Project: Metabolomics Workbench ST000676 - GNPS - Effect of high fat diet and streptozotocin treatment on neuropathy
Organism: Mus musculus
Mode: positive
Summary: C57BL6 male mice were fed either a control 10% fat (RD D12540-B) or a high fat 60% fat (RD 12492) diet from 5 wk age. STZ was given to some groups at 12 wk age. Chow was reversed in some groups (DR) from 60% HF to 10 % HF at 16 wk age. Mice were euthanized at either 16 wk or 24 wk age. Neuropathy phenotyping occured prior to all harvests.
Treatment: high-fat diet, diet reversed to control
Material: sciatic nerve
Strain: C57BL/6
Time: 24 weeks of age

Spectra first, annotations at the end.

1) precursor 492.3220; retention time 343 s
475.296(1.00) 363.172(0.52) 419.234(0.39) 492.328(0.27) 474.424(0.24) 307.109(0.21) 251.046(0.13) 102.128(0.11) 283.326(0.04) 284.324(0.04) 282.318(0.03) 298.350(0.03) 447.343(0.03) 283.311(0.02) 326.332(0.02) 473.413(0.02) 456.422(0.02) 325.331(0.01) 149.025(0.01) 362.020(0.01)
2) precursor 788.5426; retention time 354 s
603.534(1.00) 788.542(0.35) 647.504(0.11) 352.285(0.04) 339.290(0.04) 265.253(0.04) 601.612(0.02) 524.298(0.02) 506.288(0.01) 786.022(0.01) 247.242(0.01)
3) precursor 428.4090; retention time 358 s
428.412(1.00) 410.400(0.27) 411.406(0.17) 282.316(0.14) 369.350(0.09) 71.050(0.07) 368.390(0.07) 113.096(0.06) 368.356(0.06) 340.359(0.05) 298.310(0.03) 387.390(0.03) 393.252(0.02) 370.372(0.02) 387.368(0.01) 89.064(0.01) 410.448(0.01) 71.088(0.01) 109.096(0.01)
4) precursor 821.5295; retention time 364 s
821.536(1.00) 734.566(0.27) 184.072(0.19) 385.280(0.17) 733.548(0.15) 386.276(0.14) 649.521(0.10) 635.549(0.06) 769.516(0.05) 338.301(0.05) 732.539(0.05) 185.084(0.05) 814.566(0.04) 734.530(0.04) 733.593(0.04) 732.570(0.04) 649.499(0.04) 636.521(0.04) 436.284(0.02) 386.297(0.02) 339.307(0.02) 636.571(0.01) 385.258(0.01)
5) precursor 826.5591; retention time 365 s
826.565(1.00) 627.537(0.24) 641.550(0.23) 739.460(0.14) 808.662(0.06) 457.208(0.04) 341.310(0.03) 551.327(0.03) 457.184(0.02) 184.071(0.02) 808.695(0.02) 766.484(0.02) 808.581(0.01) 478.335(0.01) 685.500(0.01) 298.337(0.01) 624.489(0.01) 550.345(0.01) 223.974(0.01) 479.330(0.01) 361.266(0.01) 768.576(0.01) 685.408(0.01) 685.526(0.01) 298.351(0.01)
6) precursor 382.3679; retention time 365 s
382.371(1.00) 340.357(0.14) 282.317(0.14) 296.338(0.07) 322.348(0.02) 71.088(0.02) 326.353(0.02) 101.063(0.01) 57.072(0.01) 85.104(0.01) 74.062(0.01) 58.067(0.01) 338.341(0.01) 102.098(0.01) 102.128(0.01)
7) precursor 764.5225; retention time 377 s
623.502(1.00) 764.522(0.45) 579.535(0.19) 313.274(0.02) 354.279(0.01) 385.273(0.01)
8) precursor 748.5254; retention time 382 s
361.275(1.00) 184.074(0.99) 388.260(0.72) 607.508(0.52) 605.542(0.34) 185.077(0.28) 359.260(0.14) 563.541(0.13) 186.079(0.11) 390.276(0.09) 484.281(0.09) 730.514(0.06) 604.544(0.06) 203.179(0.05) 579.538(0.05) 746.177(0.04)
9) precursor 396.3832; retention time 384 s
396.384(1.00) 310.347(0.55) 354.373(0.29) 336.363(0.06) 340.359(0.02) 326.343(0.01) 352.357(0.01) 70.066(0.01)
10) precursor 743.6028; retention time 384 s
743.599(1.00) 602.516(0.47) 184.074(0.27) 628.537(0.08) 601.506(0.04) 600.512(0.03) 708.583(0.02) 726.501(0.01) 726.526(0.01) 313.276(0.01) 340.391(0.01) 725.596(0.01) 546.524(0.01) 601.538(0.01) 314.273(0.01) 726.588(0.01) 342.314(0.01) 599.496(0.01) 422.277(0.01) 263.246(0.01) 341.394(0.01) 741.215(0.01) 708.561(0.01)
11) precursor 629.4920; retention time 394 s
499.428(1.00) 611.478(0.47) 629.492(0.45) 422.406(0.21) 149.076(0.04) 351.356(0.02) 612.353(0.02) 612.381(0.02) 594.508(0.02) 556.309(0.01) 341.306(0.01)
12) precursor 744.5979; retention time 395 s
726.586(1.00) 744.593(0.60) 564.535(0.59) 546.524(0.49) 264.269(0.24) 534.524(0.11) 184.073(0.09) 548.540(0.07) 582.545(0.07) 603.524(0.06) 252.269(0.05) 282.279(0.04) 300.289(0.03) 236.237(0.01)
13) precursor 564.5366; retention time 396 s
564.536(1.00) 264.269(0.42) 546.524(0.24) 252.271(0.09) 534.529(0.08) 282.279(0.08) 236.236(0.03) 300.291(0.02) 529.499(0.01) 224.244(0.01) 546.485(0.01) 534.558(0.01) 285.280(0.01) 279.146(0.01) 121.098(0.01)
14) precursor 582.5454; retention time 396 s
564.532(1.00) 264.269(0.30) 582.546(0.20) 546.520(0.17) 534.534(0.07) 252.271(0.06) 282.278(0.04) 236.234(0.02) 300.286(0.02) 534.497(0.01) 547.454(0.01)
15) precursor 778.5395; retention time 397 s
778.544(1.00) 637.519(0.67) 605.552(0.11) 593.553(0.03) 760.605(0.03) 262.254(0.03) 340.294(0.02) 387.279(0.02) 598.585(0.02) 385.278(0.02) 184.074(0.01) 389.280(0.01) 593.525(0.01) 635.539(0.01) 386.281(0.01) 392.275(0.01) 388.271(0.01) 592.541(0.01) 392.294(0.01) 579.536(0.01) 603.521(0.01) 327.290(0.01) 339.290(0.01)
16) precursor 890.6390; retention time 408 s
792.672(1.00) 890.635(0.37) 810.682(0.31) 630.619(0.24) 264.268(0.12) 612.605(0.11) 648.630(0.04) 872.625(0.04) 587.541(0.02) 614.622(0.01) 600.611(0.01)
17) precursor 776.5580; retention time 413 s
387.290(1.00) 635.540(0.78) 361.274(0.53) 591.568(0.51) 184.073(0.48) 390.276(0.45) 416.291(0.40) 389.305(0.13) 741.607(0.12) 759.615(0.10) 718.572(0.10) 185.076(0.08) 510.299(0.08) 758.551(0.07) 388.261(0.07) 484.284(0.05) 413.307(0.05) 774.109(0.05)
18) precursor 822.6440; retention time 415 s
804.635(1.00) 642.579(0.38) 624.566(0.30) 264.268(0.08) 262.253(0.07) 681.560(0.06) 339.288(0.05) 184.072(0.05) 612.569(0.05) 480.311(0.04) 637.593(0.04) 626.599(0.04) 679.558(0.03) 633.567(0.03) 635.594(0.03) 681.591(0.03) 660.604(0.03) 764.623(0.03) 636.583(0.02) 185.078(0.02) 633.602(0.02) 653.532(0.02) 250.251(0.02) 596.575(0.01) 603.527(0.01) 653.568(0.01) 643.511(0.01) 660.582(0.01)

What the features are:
1 (492.3220): Likely formula C28H43O4P ([M+NH4]+, ion C28H47NO4P+).
Ranked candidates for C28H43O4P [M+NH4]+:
- bis(2,4-ditert-butylphenyl) hydrogen phosphate, CC(C)(C)c1ccc(OP(=O)(O)Oc2ccc(C(C)(C)C)cc2C(C)(C)C)c(C(C)(C)C)c1: 0.61
- something else: 0.39
Peak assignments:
- 251.046 C12H12O4P+
- 307.109 C16H20O4P+
- 363.172 C20H28O4P+
- 419.234 C24H36O4P+
- 475.296 C28H44O4P+
- 492.328 C28H47NO4P+ precursor
2 (788.5426): Lipid: PS 36:2 (C42H78NO10P, [M+H]+).
Peak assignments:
- 339.290 C21H39O3+
- 352.285 C21H38NO3+
- 603.534 C39H71O4+
- 647.504 C36H72O7P+
- 788.542 C42H79NO10P+ precursor
3 (428.4090): C26H54NO3+ fits the precursor and fragments; [M+H]+ of C26H53NO3. Structure not assigned.
Peak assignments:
- 71.050 C4H7O+
- 113.096 C7H13O+
- 282.316 C19H40N+
- 298.310 C19H40NO+
- 340.359 C22H46NO+
- 368.390 C24H50NO+
- 410.400 C26H52NO2+
- 428.412 C26H54NO3+ precursor
4 (821.5295): Unknown.
5 (826.5591): Lipid: PS 39:4 (C45H80NO10P, [M+H]+).
Peak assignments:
- 341.310 C24H39N+•
- 627.537 C41H71O4+
- 641.550 C42H73O4+
- 739.460 C40H68O10P+
- 826.565 C45H81NO10P+ precursor
6 (382.3679): The ion is C24H48NO2+.
Peak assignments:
- 102.128 C6H16N+
- 282.317 C19H40N+
- 322.348 C22H44N+
- 338.341 C22H44NO+
- 340.357 C22H46NO+
- 382.371 C24H48NO2+ precursor
7 (764.5225): Fragments are those of a phosphatidylethanolamine. Mass fits PE 38:6, C43H74NO8P, as [M+H]+.
Peak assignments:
- 579.535 C37H71O4+
- 764.522 C43H75NO8P+ precursor
8 (748.5254): The ion is C43H75NO7P+.
Peak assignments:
- 184.074 C5H15NO4P+
- 203.179 C15H23+
- 359.260 C23H35O3+
- 361.275 C23H37O3+
- 388.260 C20H39NO4P+
- 390.276 C20H41NO4P+
- 484.281 C25H43NO6P+
- 563.541 C37H71O3+
- 579.538 C37H71O4+
- 604.544 C42H70NO+
- 607.508 C41H67O3+
- 730.514 C43H73NO6P+
9 (396.3832): The ion is C25H50NO2+.
Peak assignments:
- 310.347 C21H44N+
- 336.363 C23H46N+
- 354.373 C23H48NO+
- 396.384 C25H50NO2+ precursor
10 (743.6028): sphingomyelin; SM 37:2;O2; C42H83N2O6P; [M+H]+.
Peak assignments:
- 184.074 C5H15NO4P+
- 600.512 C35H71NO4P+
- 601.506 C34H70N2O4P+
- 743.599 C42H84N2O6P+ precursor
11 (629.4920): Likely formula C35H68N2O5S ([M+H]+, ion C35H69N2O5S+).
Ranked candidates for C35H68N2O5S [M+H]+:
- CCCCCCCCCCCCCCCCCCCCCCCC(=O)SCCNC(=O)CCNC(=O)C(O)C(C)(C)CO (in silico): 0.11
- something else: 0.89
Peak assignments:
- 611.478 C35H67N2O4S+
- 629.492 C35H69N2O5S+ precursor
12 (744.5979): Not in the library, but it fragments like HexCer 35:1;O2 offset by +30.0106 = +CH2O. Likely C42H81NO9, observed as [M+H]+. Treat the relationship as a lead only.
Peak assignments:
- 252.269 C17H34N+
- 264.269 C18H34N+
- 282.279 C18H36NO+
- 300.289 C18H38NO2+
- 534.524 C35H68NO2+
- 546.524 C36H68NO2+
- 548.540 C36H70NO2+
- 564.535 C36H70NO3+
- 726.586 C42H80NO8+
- 744.593 C42H82NO9+ precursor
13 (564.5366): [M+H]+ of Cer 18:1;O2/18:1, C36H69NO3 (rule-based lipid annotation). May be an in-source fragment of 12.
Peak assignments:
- 236.236 C16H30N+
- 264.269 C18H34N+
- 282.279 C18H36NO+
- 300.291 C18H38NO2+
- 534.529 C35H68NO2+
- 546.524 C36H68NO2+
- 564.536 C36H70NO3+ precursor
14 (582.5454): Lipid Cer 36:1;O3 (C36H71NO4, [M+H]+); chains and positions are not fixed.
Peak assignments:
- 264.269 C18H34N+
- 282.278 C18H36NO+
- 564.532 C36H70NO3+
- 582.546 C36H72NO4+ precursor
15 (778.5395): phosphatidylethanolamine; PE 39:6; C44H76NO8P; [M+H]+.
Peak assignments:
- 593.553 C38H73O4+
- 605.552 C39H73O4+
- 637.519 C42H69O4+
- 778.544 C44H77NO8P+ precursor
16 (890.6390): The ion is C48H92NO11S+.
Peak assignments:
- 264.268 C18H34N+
- 630.619 C42H80NO2+
- 792.672 C48H90NO7+
- 810.682 C48H92NO8+
- 890.635 C48H92NO11S+ precursor
17 (776.5580): The ion is C45H79NO7P+. Class: Glycerophospholipids.
Peak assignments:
- 184.073 C5H15NO4P+
- 361.274 C23H37O3+
- 387.290 C25H39O3+
- 388.261 C20H39NO4P+
- 389.305 C25H41O3+
- 390.276 C20H41NO4P+
- 413.307 C27H41O3+
- 416.291 C22H43NO4P+
- 484.284 C25H43NO6P+
- 510.299 C27H45NO6P+
- 591.568 C39H75O3+
- 635.540 C43H71O3+
- 758.551 C45H77NO6P+
18 (822.6440): Lipid HexCer 42:4;O3 (C48H87NO9, [M+H]+); chains and positions are not fixed.
Peak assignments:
- 262.253 C18H32N+
- 264.268 C18H34N+
- 339.288 C21H39O3+
- 637.593 C44H77O2+
- 804.635 C48H86NO8+
